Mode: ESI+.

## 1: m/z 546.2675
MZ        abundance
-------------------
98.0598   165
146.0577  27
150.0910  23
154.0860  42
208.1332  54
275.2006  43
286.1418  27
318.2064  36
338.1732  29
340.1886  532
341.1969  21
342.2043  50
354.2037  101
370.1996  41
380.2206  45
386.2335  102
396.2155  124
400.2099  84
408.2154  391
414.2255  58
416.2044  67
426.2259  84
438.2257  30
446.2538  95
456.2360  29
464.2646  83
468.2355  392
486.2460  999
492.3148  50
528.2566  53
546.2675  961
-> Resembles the [M+Na]+ spectrum of a known compound (CC(=O)OC(C)C=CC(=O)NC1CC(C)C(CC=C(C)C=CC2OC(C)(O)CC3(CO3)C2O)OC1C, m/z 530.2724); the precursor differs by +O. So [M+Na]+ of C27H41NO9. The link is tentative. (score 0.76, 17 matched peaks). tR 6.9 min.
Peak formulas, by exact mass: 546.2675 = C27H41NNaO9+ precursor; 486.2460 = C25H37NNaO7+ loss of C2H4O2; 468.2355 = C25H35NNaO6+ loss of C2H6O3; 446.2538 = C25H36NO6+ loss of C2H5NaO3; 426.2259 = C23H33NNaO5+ loss of C4H8O4; 416.2044 = C21H31NNaO6+ loss of C6H10O3; 400.2099 = C21H31NNaO5+ loss of C6H10O4; 370.1996 = C20H29NNaO4+ loss of C7H12O5; 354.2037 = C20H29NNaO3+ loss of C7H12O6; 342.2043 = C19H29NNaO3+; 340.1886 = C19H27NNaO3+; 338.1732 = C19H25NNaO3+; 318.2064 = C19H28NO3+; 208.1332 = C12H18NO2+; 154.0860 = C8H12NO2+; 146.0577 = C7H9NNaO+; 98.0598 = C5H8NO+

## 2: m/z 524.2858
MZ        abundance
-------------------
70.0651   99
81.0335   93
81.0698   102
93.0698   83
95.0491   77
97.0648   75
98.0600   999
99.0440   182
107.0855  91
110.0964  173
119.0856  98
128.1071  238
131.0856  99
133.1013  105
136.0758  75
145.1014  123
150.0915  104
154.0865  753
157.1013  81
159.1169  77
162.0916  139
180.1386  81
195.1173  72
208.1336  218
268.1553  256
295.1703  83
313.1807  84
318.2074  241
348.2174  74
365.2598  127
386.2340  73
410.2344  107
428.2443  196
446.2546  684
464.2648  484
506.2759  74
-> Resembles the [M+H]+ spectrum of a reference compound (CC(=O)OC(C)C=CC(=O)NC1CC(C)C(CC=C(C)C=CC2OC(C)(O)CC3(CO3)C2O)OC1C, m/z 508.2905); the precursor differs by +O. That gives C27H41NO9 ([M+H]+). The scaffold is a hypothesis. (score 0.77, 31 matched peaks). tR 6.8 min.
Peak formulas, by exact mass: 506.2759 = C27H40NO8+ loss of H2O; 464.2648 = C25H38NO7+ loss of C2H4O2; 446.2546 = C25H36NO6+ loss of C2H6O3; 428.2443 = C25H34NO5+ loss of C2H8O4; 410.2344 = C25H32NO4+ loss of C2H10O5; 318.2074 = C19H28NO3+; 313.1807 = C20H25O3+; 268.1553 = C14H22NO4+; 208.1336 = C12H18NO2+; 195.1173 = C15H15+; 162.0916 = C10H12NO+; 157.1013 = C12H13+; 154.0865 = C8H12NO2+; 145.1014 = C11H13+; 133.1013 = C10H13+; 131.0856 = C10H11+; 128.1071 = C7H14NO+; 119.0856 = C9H11+; 110.0964 = C7H12N+; 107.0855 = C8H11+; 99.0440 = C5H7O2+; 98.0600 = C5H8NO+; 97.0648 = C6H9O+; 95.0491 = C6H7O+; 93.0698 = C7H9+; 81.0698 = C6H9+; 81.0335 = C5H5O+

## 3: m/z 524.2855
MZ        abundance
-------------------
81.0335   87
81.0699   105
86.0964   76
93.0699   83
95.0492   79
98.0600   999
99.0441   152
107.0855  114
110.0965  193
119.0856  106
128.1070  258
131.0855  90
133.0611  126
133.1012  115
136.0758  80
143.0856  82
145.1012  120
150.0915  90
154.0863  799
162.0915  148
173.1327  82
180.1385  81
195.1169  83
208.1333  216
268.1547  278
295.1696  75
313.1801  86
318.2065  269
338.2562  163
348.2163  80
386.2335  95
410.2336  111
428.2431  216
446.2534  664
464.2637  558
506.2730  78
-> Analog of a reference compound (CC(=O)OC(C)C=CC(=O)NC1CC(C)C(CC=C(C)C=CC2OC(C)(O)CC3(CO3)C2O)OC1C); mass difference +15.9949, +O. That gives C27H41NO9 ([M+H]+). The link is tentative. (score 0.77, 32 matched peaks). tR 6.8 min.
Peak formulas, by exact mass: 506.2730 = C27H40NO8+ loss of H2O; 464.2637 = C25H38NO7+ loss of C2H4O2; 446.2534 = C25H36NO6+ loss of C2H6O3; 428.2431 = C25H34NO5+ loss of C2H8O4; 410.2336 = C25H32NO4+ loss of C2H10O5; 318.2065 = C19H28NO3+; 313.1801 = C20H25O3+; 268.1547 = C14H22NO4+; 208.1333 = C12H18NO2+; 195.1169 = C15H15+; 162.0915 = C10H12NO+; 154.0863 = C8H12NO2+; 145.1012 = C11H13+; 143.0856 = C11H11+; 133.1012 = C10H13+; 131.0855 = C10H11+; 128.1070 = C7H14NO+; 119.0856 = C9H11+; 110.0965 = C7H12N+; 107.0855 = C8H11+; 99.0441 = C5H7O2+; 98.0600 = C5H8NO+; 95.0492 = C6H7O+; 93.0699 = C7H9+; 81.0699 = C6H9+; 81.0335 = C5H5O+

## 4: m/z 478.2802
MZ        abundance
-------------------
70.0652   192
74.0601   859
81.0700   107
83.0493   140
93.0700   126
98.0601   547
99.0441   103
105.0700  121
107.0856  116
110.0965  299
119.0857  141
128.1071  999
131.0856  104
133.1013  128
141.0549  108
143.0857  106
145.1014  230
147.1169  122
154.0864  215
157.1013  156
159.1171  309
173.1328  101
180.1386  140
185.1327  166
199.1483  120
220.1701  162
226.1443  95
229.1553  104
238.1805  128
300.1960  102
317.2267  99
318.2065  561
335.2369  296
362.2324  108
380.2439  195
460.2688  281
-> C26H40NO7+; most likely C26H39NO7 as [M+H]+. No structure assigned. tR 7.0 min.
Peak formulas, by exact mass: 460.2688 = C26H38NO6+ loss of H2O; 380.2439 = C21H34NO5+ loss of C5H6O2; 362.2324 = C21H32NO4+ loss of C5H8O3; 335.2369 = C24H31O+ loss of C2H9NO6; 318.2065 = C19H28NO3+ loss of C7H12O4; 317.2267 = C24H29+ loss of C2H11NO7; 300.1960 = C19H26NO2+ loss of C7H14O5; 238.1805 = C14H24NO2+; 226.1443 = C12H20NO3+; 220.1701 = C14H22NO+; 199.1483 = C15H19+; 185.1327 = C14H17+; 180.1386 = C11H18NO+; 173.1328 = C13H17+; 159.1171 = C12H15+; 157.1013 = C12H13+; 154.0864 = C8H12NO2+; 147.1169 = C11H15+; 145.1014 = C11H13+; 143.0857 = C11H11+; 141.0549 = C7H9O3+; 133.1013 = C10H13+; 131.0856 = C10H11+; 128.1071 = C7H14NO+; 119.0857 = C9H11+; 110.0965 = C7H12N+; 107.0856 = C8H11+; 105.0700 = C8H9+; 99.0441 = C5H7O2+; 98.0601 = C5H8NO+; 93.0700 = C7H9+; 83.0493 = C5H7O+; 81.0700 = C6H9+; 74.0601 = C3H8NO+; 70.0652 = C4H8N+

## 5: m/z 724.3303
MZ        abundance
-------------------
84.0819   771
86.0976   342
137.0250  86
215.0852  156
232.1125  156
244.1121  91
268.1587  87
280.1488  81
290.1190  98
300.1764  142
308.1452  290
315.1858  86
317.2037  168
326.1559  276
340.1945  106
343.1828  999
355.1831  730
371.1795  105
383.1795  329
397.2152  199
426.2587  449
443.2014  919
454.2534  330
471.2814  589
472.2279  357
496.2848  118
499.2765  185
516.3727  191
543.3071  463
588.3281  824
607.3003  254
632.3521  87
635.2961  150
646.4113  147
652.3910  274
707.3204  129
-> Unknown. tR 6.9 min.

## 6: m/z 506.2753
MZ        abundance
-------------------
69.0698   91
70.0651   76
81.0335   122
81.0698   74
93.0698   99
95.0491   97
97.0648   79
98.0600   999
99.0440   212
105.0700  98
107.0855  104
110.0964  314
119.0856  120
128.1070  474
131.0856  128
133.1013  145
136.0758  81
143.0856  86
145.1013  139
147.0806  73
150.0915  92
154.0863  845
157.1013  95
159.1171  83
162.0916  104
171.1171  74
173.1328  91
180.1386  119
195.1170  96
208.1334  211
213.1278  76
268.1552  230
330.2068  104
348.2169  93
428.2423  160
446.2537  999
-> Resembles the [M+H-2H2O]+ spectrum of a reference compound (CC(=O)OC(C)C=CC(=O)NC1CC(C)C(CC=C(C)C=CC2OC(C)(O)CC3(CO3)C2O)OC1C, m/z 472.2694); the precursor differs by +H2O2. That gives C27H40NO8+. Treat the relationship as a lead only. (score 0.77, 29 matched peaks). tR 6.8 min.
Peak formulas, by exact mass: 446.2537 = C25H36NO6+ loss of C2H4O2; 428.2423 = C25H34NO5+ loss of C2H6O3; 348.2169 = C20H30NO4+ loss of C7H10O4; 268.1552 = C14H22NO4+; 208.1334 = C12H18NO2+; 195.1170 = C15H15+; 180.1386 = C11H18NO+; 162.0916 = C10H12NO+; 157.1013 = C12H13+; 154.0863 = C8H12NO2+; 145.1013 = C11H13+; 143.0856 = C11H11+; 131.0856 = C10H11+; 128.1070 = C7H14NO+; 119.0856 = C9H11+; 110.0964 = C7H12N+; 105.0700 = C8H9+; 99.0440 = C5H7O2+; 98.0600 = C5H8NO+; 97.0648 = C6H9O+; 95.0491 = C6H7O+; 93.0698 = C7H9+; 81.0698 = C6H9+; 81.0335 = C5H5O+; 70.0651 = C4H8N+; 69.0698 = C5H9+

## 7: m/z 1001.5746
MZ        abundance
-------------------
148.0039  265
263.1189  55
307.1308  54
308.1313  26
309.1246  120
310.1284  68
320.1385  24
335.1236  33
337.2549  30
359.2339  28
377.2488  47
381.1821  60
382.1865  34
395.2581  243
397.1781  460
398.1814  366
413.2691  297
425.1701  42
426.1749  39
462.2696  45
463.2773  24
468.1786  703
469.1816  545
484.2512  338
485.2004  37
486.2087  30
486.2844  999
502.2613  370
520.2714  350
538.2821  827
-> Not annotated. tR 6.8 min.

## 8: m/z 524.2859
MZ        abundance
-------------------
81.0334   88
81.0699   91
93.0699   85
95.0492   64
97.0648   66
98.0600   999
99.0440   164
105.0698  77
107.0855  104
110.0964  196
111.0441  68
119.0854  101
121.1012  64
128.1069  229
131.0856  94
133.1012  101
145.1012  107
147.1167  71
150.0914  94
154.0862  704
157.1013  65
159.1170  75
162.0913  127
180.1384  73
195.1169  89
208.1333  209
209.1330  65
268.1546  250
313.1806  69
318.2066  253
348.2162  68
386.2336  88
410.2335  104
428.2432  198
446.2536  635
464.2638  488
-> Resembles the [M+H]+ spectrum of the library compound (CC(=O)OC(C)C=CC(=O)NC1CC(C)C(CC=C(C)C=CC2OC(C)(O)CC3(CO3)C2O)OC1C, m/z 508.2905); the precursor differs by +O. Formula C27H41NO9, [M+H]+. Suggests an extra oxygen (hydroxylated or oxidized form). The link is tentative. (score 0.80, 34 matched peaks). tR 6.9 min.
Peak formulas, by exact mass: 464.2638 = C25H38NO7+ loss of C2H4O2; 446.2536 = C25H36NO6+ loss of C2H6O3; 428.2432 = C25H34NO5+ loss of C2H8O4; 410.2335 = C25H32NO4+ loss of C2H10O5; 318.2066 = C19H28NO3+; 313.1806 = C20H25O3+; 268.1546 = C14H22NO4+; 208.1333 = C12H18NO2+; 195.1169 = C15H15+; 162.0913 = C10H12NO+; 157.1013 = C12H13+; 154.0862 = C8H12NO2+; 145.1012 = C11H13+; 133.1012 = C10H13+; 131.0856 = C10H11+; 128.1069 = C7H14NO+; 121.1012 = C9H13+; 119.0854 = C9H11+; 111.0441 = C6H7O2+; 110.0964 = C7H12N+; 107.0855 = C8H11+; 105.0698 = C8H9+; 99.0440 = C5H7O2+; 98.0600 = C5H8NO+; 97.0648 = C6H9O+; 95.0492 = C6H7O+; 93.0699 = C7H9+; 81.0699 = C6H9+; 81.0334 = C5H5O+

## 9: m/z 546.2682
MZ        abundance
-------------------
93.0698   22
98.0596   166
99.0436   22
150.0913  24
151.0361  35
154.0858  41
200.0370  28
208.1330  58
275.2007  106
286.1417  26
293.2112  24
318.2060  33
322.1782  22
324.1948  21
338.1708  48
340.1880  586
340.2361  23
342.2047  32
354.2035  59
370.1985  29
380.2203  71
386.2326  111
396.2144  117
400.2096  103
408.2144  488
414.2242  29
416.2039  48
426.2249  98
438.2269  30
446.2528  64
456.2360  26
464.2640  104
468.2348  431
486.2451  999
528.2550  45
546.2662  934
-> Ion formula C27H41NNaO9+; adduct and structure open. Likely class: Fatty Acyls. tR 6.9 min.
Peak formulas, by exact mass: 546.2662 = C27H41NNaO9+ precursor; 528.2550 = C27H39NNaO8+ loss of H2O; 486.2451 = C25H37NNaO7+ loss of C2H4O2; 468.2348 = C25H35NNaO6+ loss of C2H6O3; 464.2640 = C25H38NO7+ loss of C2H3NaO2; 426.2249 = C23H33NNaO5+ loss of C4H8O4; 416.2039 = C21H31NNaO6+ loss of C6H10O3; 408.2144 = C23H31NNaO4+ loss of C4H10O5; 400.2096 = C21H31NNaO5+ loss of C6H10O4; 396.2144 = C22H31NNaO4+ loss of C5H10O5; 386.2326 = C23H32NO4+ loss of C4H9NaO5; 380.2203 = C22H31NNaO3+ loss of C5H10O6; 354.2035 = C20H29NNaO3+ loss of C7H12O6; 340.1880 = C19H27NNaO3+; 275.2007 = C18H27O2+; 208.1330 = C12H18NO2+; 154.0858 = C8H12NO2+; 98.0596 = C5H8NO+

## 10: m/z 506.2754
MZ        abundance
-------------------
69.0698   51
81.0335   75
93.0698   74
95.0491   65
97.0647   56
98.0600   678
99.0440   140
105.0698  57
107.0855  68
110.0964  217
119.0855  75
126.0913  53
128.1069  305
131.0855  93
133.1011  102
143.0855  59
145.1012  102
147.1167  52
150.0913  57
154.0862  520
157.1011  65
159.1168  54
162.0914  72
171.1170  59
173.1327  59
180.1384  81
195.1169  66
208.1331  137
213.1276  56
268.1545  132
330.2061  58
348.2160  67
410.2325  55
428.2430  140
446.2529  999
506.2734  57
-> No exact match. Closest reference: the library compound, CC(=O)OC(C)C=CC(=O)NC1CC(C)C(CC=C(C)C=CC2OC(C)(O)CC3(CO3)C2O)OC1C ([M+H-2H2O]+ 472.2694), shifted by +34.0055 (+H2O2). Ion formula C27H40NO8+. The formula is firmer than the structure. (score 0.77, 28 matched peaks). tR 6.9 min.
Peak formulas, by exact mass: 506.2734 = C27H40NO8+ precursor; 446.2529 = C25H36NO6+ loss of C2H4O2; 428.2430 = C25H34NO5+ loss of C2H6O3; 348.2160 = C20H30NO4+ loss of C7H10O4; 268.1545 = C14H22NO4+; 208.1331 = C12H18NO2+; 195.1169 = C15H15+; 180.1384 = C11H18NO+; 162.0914 = C10H12NO+; 157.1011 = C12H13+; 154.0862 = C8H12NO2+; 145.1012 = C11H13+; 143.0855 = C11H11+; 131.0855 = C10H11+; 128.1069 = C7H14NO+; 126.0913 = C7H12NO+; 119.0855 = C9H11+; 110.0964 = C7H12N+; 105.0698 = C8H9+; 99.0440 = C5H7O2+; 98.0600 = C5H8NO+; 97.0647 = C6H9O+; 95.0491 = C6H7O+; 93.0698 = C7H9+; 81.0335 = C5H5O+; 69.0698 = C5H9+

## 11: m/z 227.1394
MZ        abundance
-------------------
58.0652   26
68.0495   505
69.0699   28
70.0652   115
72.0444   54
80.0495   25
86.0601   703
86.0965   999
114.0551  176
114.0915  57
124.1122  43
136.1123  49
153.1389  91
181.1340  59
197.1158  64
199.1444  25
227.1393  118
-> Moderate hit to cyclo(L-Leu-L-4-Hyp), CC(C)CC1NC(=O)C2CC(O)CN2C1=O; C11H18N2O3 as [M+H]+. The formula is firmer than the structure. Compound class: Organic acids and derivatives / Carboxylic acids and derivatives. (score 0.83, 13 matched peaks). tR 6.8 min.
Peak formulas, by exact mass: 227.1393 = C11H19N2O3+ precursor; 199.1444 = C10H19N2O2+ loss of CO; 181.1340 = C10H17N2O+ loss of CH2O2; 153.1389 = C9H17N2+ loss of C2H2O3; 136.1123 = C9H14N+ loss of C2H5NO3; 124.1122 = C8H14N+ loss of C3H5NO3; 114.0915 = C6H12NO+ loss of C5H7NO2; 114.0551 = C5H8NO2+ loss of C6H11NO; 86.0965 = C5H12N+ loss of C6H7NO3; 86.0601 = C4H8NO+ loss of C7H11NO2; 80.0495 = C5H6N+ loss of C6H13NO3; 72.0444 = C3H6NO+ loss of C8H13NO2; 70.0652 = C4H8N+ loss of C7H11NO3; 69.0699 = C5H9+ loss of C6H10N2O3; 68.0495 = C4H6N+ loss of C7H13NO3; 58.0652 = C3H8N+ loss of C8H11NO3

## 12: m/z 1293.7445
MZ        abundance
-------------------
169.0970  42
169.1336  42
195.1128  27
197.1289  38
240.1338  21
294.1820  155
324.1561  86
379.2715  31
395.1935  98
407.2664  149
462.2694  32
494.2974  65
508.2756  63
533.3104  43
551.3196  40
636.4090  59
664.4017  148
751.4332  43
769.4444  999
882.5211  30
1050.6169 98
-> No confident match or formula. tR 6.8 min.

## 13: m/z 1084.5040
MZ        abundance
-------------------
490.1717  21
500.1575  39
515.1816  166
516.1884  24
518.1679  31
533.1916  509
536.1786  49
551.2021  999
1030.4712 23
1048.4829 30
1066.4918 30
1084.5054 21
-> Unassigned. tR 6.8 min.

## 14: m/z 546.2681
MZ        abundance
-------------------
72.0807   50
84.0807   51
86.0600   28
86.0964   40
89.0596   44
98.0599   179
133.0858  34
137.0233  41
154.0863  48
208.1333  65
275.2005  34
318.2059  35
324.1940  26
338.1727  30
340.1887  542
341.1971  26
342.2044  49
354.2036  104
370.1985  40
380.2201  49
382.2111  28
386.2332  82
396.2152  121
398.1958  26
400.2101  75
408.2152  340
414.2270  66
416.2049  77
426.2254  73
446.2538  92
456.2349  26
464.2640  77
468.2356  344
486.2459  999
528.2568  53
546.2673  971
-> C27H41NNaO9+; most likely C27H41NO9 as [M+Na]+. No structure assigned. Likely class: Fatty Acyls. tR 6.8 min.
Peak formulas, by exact mass: 546.2673 = C27H41NNaO9+ precursor; 528.2568 = C27H39NNaO8+ loss of H2O; 486.2459 = C25H37NNaO7+ loss of C2H4O2; 468.2356 = C25H35NNaO6+ loss of C2H6O3; 446.2538 = C25H36NO6+ loss of C2H5NaO3; 426.2254 = C23H33NNaO5+ loss of C4H8O4; 416.2049 = C21H31NNaO6+ loss of C6H10O3; 408.2152 = C23H31NNaO4+ loss of C4H10O5; 400.2101 = C21H31NNaO5+ loss of C6H10O4; 396.2152 = C22H31NNaO4+ loss of C5H10O5; 386.2332 = C23H32NO4+ loss of C4H9NaO5; 380.2201 = C22H31NNaO3+ loss of C5H10O6; 370.1985 = C20H29NNaO4+ loss of C7H12O5; 354.2036 = C20H29NNaO3+ loss of C7H12O6; 342.2044 = C19H29NNaO3+; 340.1887 = C19H27NNaO3+; 208.1333 = C12H18NO2+; 154.0863 = C8H12NO2+; 137.0233 = C7H5O3+; 98.0599 = C5H8NO+; 89.0596 = C4H9O2+; 84.0807 = C5H10N+; 72.0807 = C4H10N+
Possible structures for C27H41NO9 [M+Na]+ (probability): CC(=O)OC(C)C=CC(=O)NC1CC(C)C(CC=C(C)C=CC2OC(C)(O)C(O)C3(CO3)C2O)OC1C 0.28; none of these 0.72

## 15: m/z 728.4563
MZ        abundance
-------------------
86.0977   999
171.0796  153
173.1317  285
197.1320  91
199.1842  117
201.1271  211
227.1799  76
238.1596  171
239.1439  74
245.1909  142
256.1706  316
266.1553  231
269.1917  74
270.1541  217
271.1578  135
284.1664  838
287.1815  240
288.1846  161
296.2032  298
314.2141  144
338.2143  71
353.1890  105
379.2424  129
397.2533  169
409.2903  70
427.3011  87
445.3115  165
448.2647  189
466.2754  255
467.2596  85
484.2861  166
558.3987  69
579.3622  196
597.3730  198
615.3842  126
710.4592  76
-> No confident match or formula. tR 7.0 min.

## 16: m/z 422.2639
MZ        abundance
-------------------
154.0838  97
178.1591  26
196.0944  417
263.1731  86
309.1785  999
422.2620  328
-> C20H37N3NaO5+; most likely C20H37N3O5 as [M+Na]+. No structure assigned. tR 6.8 min.
Peak formulas, by exact mass: 422.2620 = C20H37N3NaO5+ precursor; 309.1785 = C14H26N2NaO4+ loss of C6H11NO; 263.1731 = C13H24N2NaO2+ loss of C7H13NO3; 196.0944 = C8H15NNaO3+; 154.0838 = C6H13NNaO2+

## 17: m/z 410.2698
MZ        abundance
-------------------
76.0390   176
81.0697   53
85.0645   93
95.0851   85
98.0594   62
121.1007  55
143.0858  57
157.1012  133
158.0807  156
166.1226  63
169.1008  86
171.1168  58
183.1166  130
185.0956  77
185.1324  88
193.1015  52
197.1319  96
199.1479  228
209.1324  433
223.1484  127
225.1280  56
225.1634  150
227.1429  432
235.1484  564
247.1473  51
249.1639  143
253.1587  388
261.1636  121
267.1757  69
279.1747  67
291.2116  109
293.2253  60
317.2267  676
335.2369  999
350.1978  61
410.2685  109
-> Ion formula probably C26H36NO3+. tR 6.7 min.
Peak formulas, by exact mass: 410.2685 = C26H36NO3+ precursor; 335.2369 = C24H31O+ loss of C2H5NO2; 317.2267 = C24H29+ loss of C2H7NO3; 291.2116 = C22H27+ loss of C4H9NO3; 279.1747 = C20H23O+ loss of C6H13NO2; 261.1636 = C20H21+ loss of C6H15NO3; 253.1587 = C18H21O+ loss of C8H15NO2; 249.1639 = C19H21+ loss of C7H15NO3; 247.1473 = C19H19+ loss of C7H17NO3; 235.1484 = C18H19+ loss of C8H17NO3; 227.1429 = C16H19O+ loss of C10H17NO2; 225.1634 = C17H21+ loss of C9H15NO3; 225.1280 = C16H17O+ loss of C10H19NO2; 223.1484 = C17H19+ loss of C9H17NO3; 209.1324 = C16H17+; 199.1479 = C15H19+; 197.1319 = C15H17+; 193.1015 = C15H13+; 185.1324 = C14H17+; 185.0956 = C13H13O+; 183.1166 = C14H15+; 171.1168 = C13H15+; 169.1008 = C13H13+; 166.1226 = C10H16NO+; 158.0807 = C7H12NO3+; 157.1012 = C12H13+; 143.0858 = C11H11+; 121.1007 = C9H13+; 98.0594 = C5H8NO+; 95.0851 = C7H11+; 85.0645 = C5H9O+; 81.0697 = C6H9+; 76.0390 = C2H6NO2+

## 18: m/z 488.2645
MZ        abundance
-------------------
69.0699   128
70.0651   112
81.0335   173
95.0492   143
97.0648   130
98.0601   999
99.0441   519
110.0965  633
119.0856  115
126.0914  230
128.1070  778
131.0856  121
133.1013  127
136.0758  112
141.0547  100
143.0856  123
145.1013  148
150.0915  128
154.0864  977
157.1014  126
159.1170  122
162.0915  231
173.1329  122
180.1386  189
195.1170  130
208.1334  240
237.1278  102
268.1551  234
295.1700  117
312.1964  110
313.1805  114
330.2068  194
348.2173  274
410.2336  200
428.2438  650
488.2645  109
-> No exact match. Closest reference: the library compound, CC(=O)OC(C)C=CC(=O)NC1CC(C)C(CC=C(C)C=CC2OC(C)(O)CC3(CO3)C2O)OC1C ([M+H-2H2O]+ 472.2694), shifted by +15.9949 (+O). That gives C27H38NO7+. The scaffold is a hypothesis. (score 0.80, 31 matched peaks). tR 6.9 min.
Peak formulas, by exact mass: 488.2645 = C27H38NO7+ precursor; 428.2438 = C25H34NO5+ loss of C2H4O2; 410.2336 = C25H32NO4+ loss of C2H6O3; 348.2173 = C20H30NO4+ loss of C7H8O3; 330.2068 = C20H28NO3+ loss of C7H10O4; 313.1805 = C20H25O3+ loss of C7H13NO4; 295.1700 = C20H23O2+ loss of C7H15NO5; 268.1551 = C14H22NO4+; 237.1278 = C17H17O+; 208.1334 = C12H18NO2+; 195.1170 = C15H15+; 180.1386 = C11H18NO+; 162.0915 = C10H12NO+; 157.1014 = C12H13+; 154.0864 = C8H12NO2+; 145.1013 = C11H13+; 143.0856 = C11H11+; 131.0856 = C10H11+; 128.1070 = C7H14NO+; 126.0914 = C7H12NO+; 119.0856 = C9H11+; 110.0965 = C7H12N+; 99.0441 = C5H7O2+; 98.0601 = C5H8NO+; 97.0648 = C6H9O+; 95.0492 = C6H7O+; 81.0335 = C5H5O+; 70.0651 = C4H8N+; 69.0699 = C5H9+

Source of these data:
Species: Burkholderia
MS platform: Orbitrap ID-X
Extract: butanol
Medium: 2S4G
Method: Orbitrap ID-X LC-MS/MS
Dataset: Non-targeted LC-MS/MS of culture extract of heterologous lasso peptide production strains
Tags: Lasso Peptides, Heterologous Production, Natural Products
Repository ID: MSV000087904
